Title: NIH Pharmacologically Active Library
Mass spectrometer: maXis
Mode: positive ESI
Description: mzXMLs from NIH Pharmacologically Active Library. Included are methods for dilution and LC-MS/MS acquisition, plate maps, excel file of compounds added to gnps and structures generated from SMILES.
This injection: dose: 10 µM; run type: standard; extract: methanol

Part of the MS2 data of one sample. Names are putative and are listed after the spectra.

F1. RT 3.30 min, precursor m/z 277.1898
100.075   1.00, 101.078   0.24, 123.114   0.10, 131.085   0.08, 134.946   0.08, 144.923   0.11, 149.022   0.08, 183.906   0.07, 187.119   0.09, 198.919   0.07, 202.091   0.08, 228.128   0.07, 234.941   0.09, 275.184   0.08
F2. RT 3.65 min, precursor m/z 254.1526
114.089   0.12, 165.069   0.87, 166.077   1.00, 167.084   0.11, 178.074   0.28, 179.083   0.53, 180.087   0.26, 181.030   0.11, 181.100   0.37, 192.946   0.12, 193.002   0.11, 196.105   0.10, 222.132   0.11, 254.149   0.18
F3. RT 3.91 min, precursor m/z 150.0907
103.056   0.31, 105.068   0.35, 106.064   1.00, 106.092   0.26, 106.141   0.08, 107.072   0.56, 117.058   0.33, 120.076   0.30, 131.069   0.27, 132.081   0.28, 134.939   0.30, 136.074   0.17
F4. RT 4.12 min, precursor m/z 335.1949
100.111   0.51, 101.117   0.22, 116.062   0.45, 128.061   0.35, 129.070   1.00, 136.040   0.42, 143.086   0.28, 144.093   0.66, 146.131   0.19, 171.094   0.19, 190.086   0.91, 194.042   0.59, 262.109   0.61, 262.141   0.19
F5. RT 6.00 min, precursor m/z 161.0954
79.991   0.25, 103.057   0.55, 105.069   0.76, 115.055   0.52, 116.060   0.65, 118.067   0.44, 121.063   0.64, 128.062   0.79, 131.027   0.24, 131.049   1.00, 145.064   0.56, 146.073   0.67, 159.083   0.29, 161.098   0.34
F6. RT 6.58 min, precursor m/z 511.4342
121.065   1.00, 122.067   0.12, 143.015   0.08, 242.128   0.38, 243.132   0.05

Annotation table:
F1 (277.1898): Best structure, with high confidence: Molindone, CCc1c(C)[nH]c2c1C(=O)C(CN1CCOCC1)CC2 (C16H24N2O2, [M+H]+).
Peak assignments: 100.075 = C5H10NO+ methylene-morpholinium; 131.085 = C10H11+
Possible structures for C16H24N2O2 [M+H]+ (probability): 0.95 Molindone, CCc1c(C)[nH]c2c1C(=O)C(CN1CCOCC1)CC2; 0.05 none of these
F2 (254.1526): Best structure, with high confidence: nefopam, CN1CCOC(c2ccccc2)c2ccccc2C1 (C17H19NO, [M+H]+).
Peak assignments: 114.089 = C6H12NO+; 165.069 = C13H9+ loss of C4H11NO; 167.084 = C13H11+ loss of C4H9NO; 179.083 = C14H11+ loss of C3H9NO; 181.100 = C14H13+ loss of C3H7NO
Possible structures for C17H19NO [M+H]+ (probability): 0.95 nefopam, CN1CCOC(c2ccccc2)c2ccccc2C1; 0.05 none of these
F3 (150.0907): Ion C9H12NO+, likely [M+H]+ of C9H11NO; structure open.
Peak assignments: 103.056 = C8H7+ loss of CH5NO; 106.064 = C7H8N+ loss of C2H4O; 132.081 = C9H10N+ loss of H2O; 136.074 = C8H10NO+ loss of CH2
Possible structures for C9H11NO [M+H]+ (probability): 0.38 N-(2,4-Dimethylphenyl)formamide, Cc1ccc(NC=O)c(C)c1; 0.62 none of these
F4 (335.1949): Best structure, with high confidence: Nitrocaramiphen, CCN(CC)CCOC(=O)C1(c2ccc([N+](=O)[O-])cc2)CCCC1 (C18H26N2O4, [M+H]+).
Peak assignments: 100.111 = C6H14N+ from *CCN(CC)CC; 129.070 = C10H9+; 136.040 = C7H6NO2+; 143.086 = C11H11+; 190.086 = C11H12NO2+ from *C1(c2ccc([N+](=O)[O-])cc2)CCCC1; 262.109 = C14H16NO4+ from *CCOC(=O)C1(c2ccc([N+](=O)[O-])cc2)CCCC1; 262.141 = C15H20NO3+ loss of C3H7NO
Possible structures for C18H26N2O4 [M+H]+ (probability): 1.00 Nitrocaramiphen, CCN(CC)CCOC(=O)C1(c2ccc([N+](=O)[O-])cc2)CCCC1; 0.00 none of these
F5 (161.0954): Ion formula C11H13O+; adduct and structure open.
Peak assignments: 105.069 = C8H9+ loss of C3H4O; 115.055 = C9H7+ loss of C2H6O; 121.063 = C8H9O+ loss of C3H4; 131.049 = C9H7O+ loss of C2H6; 145.064 = C10H9O+ loss of CH4
F6 (511.4342): Ion formula C32H55N4O+; adduct and structure open. Likely class: Phenol ethers.
Peak assignments: 121.065 = C8H9O+; 242.128 = C14H16N3O+
